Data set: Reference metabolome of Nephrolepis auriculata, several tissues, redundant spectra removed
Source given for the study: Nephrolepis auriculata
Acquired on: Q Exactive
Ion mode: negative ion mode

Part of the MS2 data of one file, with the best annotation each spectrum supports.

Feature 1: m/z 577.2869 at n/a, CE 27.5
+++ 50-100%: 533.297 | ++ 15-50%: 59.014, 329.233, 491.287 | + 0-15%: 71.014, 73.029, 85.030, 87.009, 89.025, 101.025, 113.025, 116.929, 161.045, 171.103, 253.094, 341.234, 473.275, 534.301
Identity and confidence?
Fragment formulas: 533.297 C26H45O11-, 491.287 C24H43O10-, 329.233 C18H33O5-, 59.014 C2H3O2-. Ion formula C27H45O13-; adduct and structure open. Estimated probability 0.99.

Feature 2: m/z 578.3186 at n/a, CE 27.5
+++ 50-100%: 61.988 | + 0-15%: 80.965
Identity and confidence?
Unassigned.

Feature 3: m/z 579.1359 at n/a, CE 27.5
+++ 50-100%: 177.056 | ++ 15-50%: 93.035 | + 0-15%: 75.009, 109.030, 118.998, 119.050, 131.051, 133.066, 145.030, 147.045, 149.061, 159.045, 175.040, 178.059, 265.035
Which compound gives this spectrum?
Assigned ions: 177.056 C10H9O3-, 147.045 C9H7O2-, 93.035 C6H5O-. Ion formula C26H27O15-; adduct and structure open. Estimated probability 0.93.

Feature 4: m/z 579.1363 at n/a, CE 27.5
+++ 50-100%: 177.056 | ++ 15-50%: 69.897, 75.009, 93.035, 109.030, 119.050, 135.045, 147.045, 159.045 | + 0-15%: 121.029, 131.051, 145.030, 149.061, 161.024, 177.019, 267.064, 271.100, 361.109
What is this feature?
Fragments: 177.056 C10H9O3-, 119.050 C8H7O-, 93.035 C6H5O-. Ion formula C26H27O15-; adduct and structure open. Estimated probability 0.93.

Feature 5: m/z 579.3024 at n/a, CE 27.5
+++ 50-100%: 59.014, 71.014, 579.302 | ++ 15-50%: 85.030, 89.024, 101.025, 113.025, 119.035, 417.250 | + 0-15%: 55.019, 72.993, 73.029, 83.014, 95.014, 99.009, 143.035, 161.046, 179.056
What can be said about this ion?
Assigned ions: 71.014 C3H3O2-, 59.014 C2H3O2-. Ion formula C27H47O13-; adduct and structure open. Estimated probability 1.00.

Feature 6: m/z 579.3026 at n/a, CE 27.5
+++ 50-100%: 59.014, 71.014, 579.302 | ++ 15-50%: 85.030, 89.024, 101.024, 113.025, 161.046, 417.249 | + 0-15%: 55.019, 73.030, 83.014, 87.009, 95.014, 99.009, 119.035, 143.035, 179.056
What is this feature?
Peaks explained: 101.024 C4H5O3-, 71.014 C3H3O2-, 59.014 C2H3O2-. Ion formula C27H47O13-; adduct and structure open. Estimated probability 1.00.

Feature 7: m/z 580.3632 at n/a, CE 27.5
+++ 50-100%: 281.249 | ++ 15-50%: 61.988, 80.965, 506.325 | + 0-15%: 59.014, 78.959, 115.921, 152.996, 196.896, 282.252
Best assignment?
Assigned ions: 506.325 C25H49NO7P-, 281.249 C18H33O2-, 78.959 O3P-, 59.014 C2H3O2-. Ion formula C28H55NO9P-; adduct and structure open. Likely class: Glycerophospholipids. Estimated probability 1.00.

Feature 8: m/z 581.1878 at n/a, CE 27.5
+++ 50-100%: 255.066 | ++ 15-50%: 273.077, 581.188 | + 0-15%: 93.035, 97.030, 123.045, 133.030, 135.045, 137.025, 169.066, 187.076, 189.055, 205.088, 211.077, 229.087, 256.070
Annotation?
Fragments: 273.077 C15H13O5-, 255.066 C15H11O4-, 211.077 C14H11O2-, 97.030 C5H5O2-. Ion C27H33O14-, likely [M-H]- of C27H34O14; structure open. Estimated probability 0.99.
Ranked candidates for C27H34O14 [M-H]-: CC1OC(OC2C(Oc3cc(O)c4c(c3)OC(c3ccc(O)cc3)CC4O)OC(CO)C(O)C2O)C(O)C(O)C1O, p=0.16; CC1OC(OCC2OC(Oc3cc(O)c4c(c3)OC(c3ccc(O)cc3)C(O)C4)C(O)C(O)C2O)C(O)C(O)C1O (in silico), p=0.05; something else, p=0.79

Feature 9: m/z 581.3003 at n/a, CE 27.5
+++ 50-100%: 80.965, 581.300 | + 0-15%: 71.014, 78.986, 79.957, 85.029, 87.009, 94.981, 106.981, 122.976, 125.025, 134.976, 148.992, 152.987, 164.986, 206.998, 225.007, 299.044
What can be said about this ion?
Peaks explained: 225.007 C6H9O7S-, 164.986 C4H5O5S-, 94.981 CH3O3S-, 80.965 HO3S-. Ion C27H49O11S-, likely [M-H]- of C27H50O11S; structure open. Likely class: Glycerolipids. Estimated probability 0.99.

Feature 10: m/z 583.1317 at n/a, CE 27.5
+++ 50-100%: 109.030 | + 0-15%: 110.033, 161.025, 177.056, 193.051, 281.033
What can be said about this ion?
No annotation.

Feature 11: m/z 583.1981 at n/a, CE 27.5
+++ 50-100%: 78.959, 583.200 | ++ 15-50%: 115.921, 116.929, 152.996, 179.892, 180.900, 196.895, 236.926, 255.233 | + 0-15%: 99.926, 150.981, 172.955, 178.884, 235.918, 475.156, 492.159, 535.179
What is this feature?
No confident match or formula.

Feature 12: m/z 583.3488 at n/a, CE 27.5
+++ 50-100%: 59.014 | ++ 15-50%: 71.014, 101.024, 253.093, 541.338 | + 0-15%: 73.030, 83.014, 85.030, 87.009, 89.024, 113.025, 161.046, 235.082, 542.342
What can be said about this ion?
Ion formula C31H51O10-; adduct and structure open. Estimated probability 0.97.
